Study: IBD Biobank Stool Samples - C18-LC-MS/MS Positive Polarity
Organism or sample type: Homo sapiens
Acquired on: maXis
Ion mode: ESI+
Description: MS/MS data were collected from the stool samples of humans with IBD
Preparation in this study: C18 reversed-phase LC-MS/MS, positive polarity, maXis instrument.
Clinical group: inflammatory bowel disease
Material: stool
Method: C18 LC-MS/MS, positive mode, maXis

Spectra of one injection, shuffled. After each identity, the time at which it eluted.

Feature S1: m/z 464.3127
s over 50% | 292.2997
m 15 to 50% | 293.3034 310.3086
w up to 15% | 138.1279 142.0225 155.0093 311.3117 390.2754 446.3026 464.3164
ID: Ion C23H47NO6P+, likely [M+H]+ of C23H46NO6P; structure open. Retention time: 9.5 min.
Chance of each structure for C23H46NO6P [M+H]+: CCCCCC=CCC=CCCCCCCCCNCCOP(=O)(O)OCC(O)CO (in silico): 0.14; none of these: 0.86
Fragment ions: 138.1279 C9H16N+; 155.0093 C3H8O5P+; 292.2997 C20H38N+ (loss of C3H9O6P); 310.3086 C20H40NO+ (loss of C3H7O5P); 390.2754 C20H41NO4P+ (loss of C3H6O2); 446.3026 C23H45NO5P+ (loss of H2O); 464.3164 C23H47NO6P+ precursor

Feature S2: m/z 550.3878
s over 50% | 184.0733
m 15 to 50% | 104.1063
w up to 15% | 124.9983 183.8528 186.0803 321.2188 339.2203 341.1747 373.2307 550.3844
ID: LPC 20:1, C28H56NO7P, [M+H]+; lysophosphatidylcholine by its class-specific fragments. Double-bond position and branching are not determined. Retention time: 10.3 min.
Fragment ions: 104.1063 C5H14NO+; 124.9983 C2H6O4P+; 184.0733 C5H15NO4P+; 321.2188 C16H34O4P+; 550.3844 C28H57NO7P+ precursor

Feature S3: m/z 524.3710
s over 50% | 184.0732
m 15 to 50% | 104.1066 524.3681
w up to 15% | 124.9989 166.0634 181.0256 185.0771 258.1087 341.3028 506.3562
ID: LPC 18:0, C26H54NO7P, [M+H]+; lysophosphatidylcholine by its class-specific fragments. Retention time: 10.1 min.
Fragment ions: 104.1066 C5H14NO+; 124.9989 C2H6O4P+; 184.0732 C5H15NO4P+; 341.3028 C21H41O3+ (loss of C5H14NO4P); 506.3562 C26H53NO6P+ (loss of H2O); 524.3681 C26H55NO7P+ precursor

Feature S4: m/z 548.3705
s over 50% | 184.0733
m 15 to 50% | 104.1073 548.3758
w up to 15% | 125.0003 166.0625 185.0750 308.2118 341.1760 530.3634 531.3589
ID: Fragments are those of a lysophosphatidylcholine. Mass fits LPC 20:2, C28H54NO7P, as [M+H]+. Double-bond position and branching are not determined. Retention time: 9.7 min.
Fragment ions: 104.1073 C5H14NO+; 125.0003 C2H6O4P+; 166.0625 C5H13NO3P+; 184.0733 C5H15NO4P+; 548.3758 C28H55NO7P+ precursor

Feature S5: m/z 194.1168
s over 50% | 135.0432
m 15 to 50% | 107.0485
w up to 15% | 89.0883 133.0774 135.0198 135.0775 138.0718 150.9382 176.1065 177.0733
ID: The ion is C11H16NO2+. Retention time: 9.5 min.
Fragment ions: 107.0485 C7H7O+ (loss of C4H9NO); 135.0432 C8H7O2+ (loss of C3H9N); 176.1065 C11H14NO+ (loss of H2O)
